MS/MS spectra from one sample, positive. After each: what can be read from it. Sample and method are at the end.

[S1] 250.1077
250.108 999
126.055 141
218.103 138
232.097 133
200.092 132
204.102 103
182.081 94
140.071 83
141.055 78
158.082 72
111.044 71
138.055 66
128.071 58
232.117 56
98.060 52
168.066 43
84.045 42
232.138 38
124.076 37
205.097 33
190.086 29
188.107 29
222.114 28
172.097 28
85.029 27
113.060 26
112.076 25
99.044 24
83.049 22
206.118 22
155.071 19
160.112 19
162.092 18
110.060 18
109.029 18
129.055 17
Composition C13H16NO4+; not identified further. Confidence 0.99. Retention 69 s.
Peaks:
250.108: C13H16NO4+ precursor
232.097: C13H14NO3+ (loss of H2O)
206.118: C12H16NO2+ (loss of CO2)
204.102: C12H14NO2+ (loss of CH2O2)
200.092: C9H14NO4+ (loss of C4H2)
190.086: C11H12NO2+ (loss of C2H4O2)
188.107: C12H14NO+ (loss of CH2O3)
182.081: C9H12NO3+ (loss of C4H4O)
168.066: C8H10NO3+ (loss of C5H6O)
162.092: C10H12NO+ (loss of C3H4O3)
160.112: C11H14N+ (loss of C2H2O4)
158.082: C7H12NO3+ (loss of C6H4O)
155.071: C8H11O3+ (loss of C5H5NO)
141.055: C7H9O3+
140.071: C7H10NO2+
138.055: C7H8NO2+
129.055: C6H9O3+
128.071: C6H10NO2+
126.055: C6H8NO2+
124.076: C7H10NO+
113.060: C6H9O2+
112.076: C6H10NO+
111.044: C6H7O2+
110.060: C6H8NO+
109.029: C6H5O2+
99.044: C5H7O2+
98.060: C5H8NO+
85.029: C4H5O2+
84.045: C4H6NO+
83.049: C5H7O+

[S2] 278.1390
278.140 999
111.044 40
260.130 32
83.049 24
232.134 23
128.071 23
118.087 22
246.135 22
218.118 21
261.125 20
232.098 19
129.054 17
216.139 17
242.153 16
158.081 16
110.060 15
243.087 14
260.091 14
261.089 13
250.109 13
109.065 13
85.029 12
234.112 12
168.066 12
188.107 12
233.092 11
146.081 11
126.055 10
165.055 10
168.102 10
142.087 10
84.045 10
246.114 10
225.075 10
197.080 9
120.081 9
Composition C15H20NO4+; not identified further. Confidence 0.97. Retention 69 s.
Peaks:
278.140: C15H20NO4+ precursor
246.114: C14H16NO3+ (loss of CH4O)
232.134: C14H18NO2+ (loss of CH2O2)
232.098: C13H14NO3+ (loss of C2H6O)
218.118: C13H16NO2+ (loss of C2H4O2)
216.139: C14H18NO+ (loss of CH2O3)
188.107: C12H14NO+ (loss of C3H6O3)
168.102: C9H14NO2+
168.066: C8H10NO3+
165.055: C9H9O3+
158.081: C7H12NO3+
146.081: C6H12NO3+
142.087: C7H12NO2+
129.054: C6H9O3+
128.071: C6H10NO2+
126.055: C6H8NO2+
120.081: C8H10N+
118.087: C5H12NO2+
111.044: C6H7O2+
110.060: C6H8NO+
109.065: C7H9O+
85.029: C4H5O2+
84.045: C4H6NO+
83.049: C5H7O+

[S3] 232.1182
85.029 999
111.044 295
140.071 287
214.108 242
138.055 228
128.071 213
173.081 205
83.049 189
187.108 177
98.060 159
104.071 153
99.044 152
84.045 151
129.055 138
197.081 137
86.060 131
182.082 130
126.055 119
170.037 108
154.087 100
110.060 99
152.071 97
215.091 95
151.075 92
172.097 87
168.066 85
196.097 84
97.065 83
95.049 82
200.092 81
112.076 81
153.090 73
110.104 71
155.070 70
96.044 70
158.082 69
Composition C10H18NO5+; not identified further. Confidence 1.00. Retention 69 s.
Peaks:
215.091: C10H15O5+ (loss of NH3)
214.108: C10H16NO4+ (loss of H2O)
200.092: C9H14NO4+ (loss of CH4O)
197.081: C10H13O4+ (loss of H2O + NH3)
196.097: C10H14NO3+ (loss of 2 H2O)
182.082: C9H12NO3+ (loss of CH6O2)
173.081: C8H13O4+ (loss of C2H5NO)
172.097: C8H14NO3+ (loss of C2H4O2)
168.066: C8H10NO3+ (loss of C2H8O2)
158.082: C7H12NO3+ (loss of C3H6O2)
155.070: C8H11O3+ (loss of C2H7NO2)
154.087: C8H12NO2+ (loss of C2H6O3)
152.071: C8H10NO2+ (loss of C2H8O3)
151.075: C9H11O2+ (loss of CH7NO3)
140.071: C7H10NO2+ (loss of C3H8O3)
138.055: C7H8NO2+ (loss of C3H10O3)
129.055: C6H9O3+
128.071: C6H10NO2+
126.055: C6H8NO2+
112.076: C6H10NO+
111.044: C6H7O2+
110.060: C6H8NO+
104.071: C4H10NO2+
99.044: C5H7O2+
98.060: C5H8NO+
97.065: C6H9O+
96.044: C5H6NO+
95.049: C6H7O+
86.060: C4H8NO+
85.029: C4H5O2+
84.045: C4H6NO+
83.049: C5H7O+

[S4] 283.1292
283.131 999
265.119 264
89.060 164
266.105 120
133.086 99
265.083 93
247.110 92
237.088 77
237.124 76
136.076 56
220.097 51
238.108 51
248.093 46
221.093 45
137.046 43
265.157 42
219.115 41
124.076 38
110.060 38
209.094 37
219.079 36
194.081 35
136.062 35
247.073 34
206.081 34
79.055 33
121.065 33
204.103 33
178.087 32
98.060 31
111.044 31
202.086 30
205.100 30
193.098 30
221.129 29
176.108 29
Composition C13H19N2O5+; not identified further. Confidence 0.99. Retention 70 s.
Peaks:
283.131: C13H19N2O5+ precursor
265.119: C13H17N2O4+ (loss of H2O)
248.093: C13H14NO4+ (loss of H2O + NH3)
238.108: C12H16NO4+ (loss of CH3NO)
237.124: C12H17N2O3+ (loss of CH2O2)
237.088: C11H13N2O4+ (loss of C2H6O)
221.129: C12H17N2O2+ (loss of CH2O3)
221.093: C11H13N2O3+ (loss of C2H6O2)
220.097: C12H14NO3+ (loss of CH5NO2)
206.081: C11H12NO3+ (loss of C2H7NO2)
204.103: C12H14NO2+ (loss of CH5NO3)
202.086: C12H12NO2+ (loss of CH7NO3)
194.081: C10H12NO3+ (loss of C3H7NO2)
193.098: C10H13N2O2+ (loss of C3H6O3)
178.087: C10H12NO2+
176.108: C11H14NO+
136.076: C8H10NO+
133.086: C6H13O3+
124.076: C7H10NO+
121.065: C8H9O+
111.044: C6H7O2+
110.060: C6H8NO+
98.060: C5H8NO+
89.060: C4H9O2+
79.055: C6H7+

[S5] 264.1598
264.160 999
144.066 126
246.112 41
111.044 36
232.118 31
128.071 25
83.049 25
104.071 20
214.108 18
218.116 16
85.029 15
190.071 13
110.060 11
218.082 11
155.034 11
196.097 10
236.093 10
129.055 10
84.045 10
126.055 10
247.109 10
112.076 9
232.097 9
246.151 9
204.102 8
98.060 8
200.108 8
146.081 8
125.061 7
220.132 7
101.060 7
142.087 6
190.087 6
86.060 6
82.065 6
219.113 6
Composition C15H22NO3+; not identified further. Confidence 0.95. Retention 79 s.
Peaks:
264.160: C15H22NO3+ precursor
204.102: C12H14NO2+ (loss of C3H8O)
200.108: C13H14NO+ (loss of C2H8O2)
196.097: C10H14NO3+ (loss of C5H8)
190.087: C11H12NO2+ (loss of C4H10O)
146.081: C6H12NO3+
144.066: C6H10NO3+
142.087: C7H12NO2+
129.055: C6H9O3+
128.071: C6H10NO2+
126.055: C6H8NO2+
125.061: C7H9O2+
112.076: C6H10NO+
111.044: C6H7O2+
110.060: C6H8NO+
104.071: C4H10NO2+
101.060: C5H9O2+
98.060: C5H8NO+
86.060: C4H8NO+
85.029: C4H5O2+
84.045: C4H6NO+
83.049: C5H7O+
82.065: C5H8N+

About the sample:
Source given for the study: Ocean Environmental Samples
Acquired on: Q Exactive
Run details: method: Q Exactive
Study: 220420 EcoHABMBARI0421 EnvMetabOrbi
